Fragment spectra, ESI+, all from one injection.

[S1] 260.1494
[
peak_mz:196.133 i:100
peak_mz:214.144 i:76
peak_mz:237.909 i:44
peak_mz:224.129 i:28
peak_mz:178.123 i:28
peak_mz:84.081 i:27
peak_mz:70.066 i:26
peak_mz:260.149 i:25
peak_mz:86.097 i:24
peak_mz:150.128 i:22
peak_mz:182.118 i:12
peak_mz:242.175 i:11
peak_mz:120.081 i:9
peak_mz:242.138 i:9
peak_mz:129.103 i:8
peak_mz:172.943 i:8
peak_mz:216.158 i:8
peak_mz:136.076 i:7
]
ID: Peaks explained: 214.144 C11H20NO3+, 196.133 C11H18NO2+. C12H22NO5+; most likely C12H21NO5 as [M+H]+. No structure assigned. Confidence 0.93. RT = 126 s

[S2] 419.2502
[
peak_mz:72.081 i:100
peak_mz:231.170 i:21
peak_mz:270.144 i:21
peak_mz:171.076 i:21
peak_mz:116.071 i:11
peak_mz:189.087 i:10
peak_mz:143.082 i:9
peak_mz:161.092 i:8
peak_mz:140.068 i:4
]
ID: Assigned ions: 270.144 C12H20N3O4+, 231.170 C11H23N2O3+, 72.081 C4H10N+. C18H35N4O7+; most likely C18H34N4O7 as [M+H]+. No structure assigned. Class: Carboxylic acids and derivatives. Confidence 0.98. RT = 133 s.
Chance of each structure for C18H34N4O7 [M+H]+: CC(C)CC(NC(=O)C(NC(=O)C(NC(=O)C(N)CO)C(C)O)C(C)C)C(=O)O: 0.22; CCC(C)C(NC(=O)C(NC(=O)C(NC(=O)C(N)CO)C(C)O)C(C)C)C(=O)O (in silico): 0.03; none of these: 0.75

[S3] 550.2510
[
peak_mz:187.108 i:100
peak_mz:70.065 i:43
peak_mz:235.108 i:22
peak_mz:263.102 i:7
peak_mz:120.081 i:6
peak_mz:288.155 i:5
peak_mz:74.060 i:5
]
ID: Assigned ions: 263.102 C13H15N2O4+, 235.108 C12H15N2O3+, 187.108 C8H15N2O3+, 70.065 C4H8N+. C25H36N5O9+; most likely C25H35N5O9 as [M+H]+. No structure assigned. Class: Polypeptides. Confidence 0.96. RT = 135 s.
Chance of each structure for C25H35N5O9 [M+H]+: CC(NC(=O)C1CCCN1C(=O)C(NC(=O)C(Cc1ccccc1)NC(=O)C(N)CC(=O)O)C(C)O)C(=O)O (in silico): 0.20; none of these: 0.80

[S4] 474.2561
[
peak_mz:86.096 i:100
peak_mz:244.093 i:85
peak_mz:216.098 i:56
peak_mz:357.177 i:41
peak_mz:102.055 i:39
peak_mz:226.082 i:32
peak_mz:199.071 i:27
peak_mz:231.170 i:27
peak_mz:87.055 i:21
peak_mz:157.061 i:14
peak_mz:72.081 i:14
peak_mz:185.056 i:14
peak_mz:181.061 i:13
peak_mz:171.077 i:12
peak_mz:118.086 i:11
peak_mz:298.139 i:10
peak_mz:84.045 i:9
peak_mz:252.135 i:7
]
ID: Fragment formulas: 244.093 C9H14N3O5+, 216.098 C8H14N3O4+, 86.096 C5H12N+. C20H36N5O8+; most likely C20H35N5O8 as [M+H]+. No structure assigned. Class: Polypeptides. Confidence 1.00. RT = 137 s.
Chance of each structure for C20H35N5O8 [M+H]+: CC(C)CC(NC(=O)C(CCC(=O)O)NC(=O)C(N)CC(N)=O)C(=O)NC(C(=O)O)C(C)C (in silico): 0.10; CCC(C)C(NC(=O)C(CCC(=O)O)NC(=O)C(N)CC(N)=O)C(=O)NC(C(=O)O)C(C)C (in silico): 0.03; none of these: 0.87

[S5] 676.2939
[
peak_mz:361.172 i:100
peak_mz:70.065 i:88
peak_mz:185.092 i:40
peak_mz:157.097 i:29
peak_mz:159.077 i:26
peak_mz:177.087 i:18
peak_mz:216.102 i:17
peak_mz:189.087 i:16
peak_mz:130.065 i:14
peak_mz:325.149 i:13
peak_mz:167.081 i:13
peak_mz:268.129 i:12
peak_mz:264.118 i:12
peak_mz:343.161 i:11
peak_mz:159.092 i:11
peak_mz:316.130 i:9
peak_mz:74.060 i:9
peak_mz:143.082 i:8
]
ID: Main product ions: 185.092 C8H13N2O3+, 157.097 C7H13N2O2+, 70.065 C4H8N+. C30H42N7O11+; most likely C30H41N7O11 as [M+H]+. No structure assigned. Class: Polypeptides. Confidence 0.92. RT = 137 s

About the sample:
Organism: Mus musculus
Acquired on: Q Exactive
Preparation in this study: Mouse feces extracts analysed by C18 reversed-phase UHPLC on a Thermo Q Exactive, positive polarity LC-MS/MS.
Sample metadata: medium: high-fat diet; material: feces
Data set: SEED - Fpr1
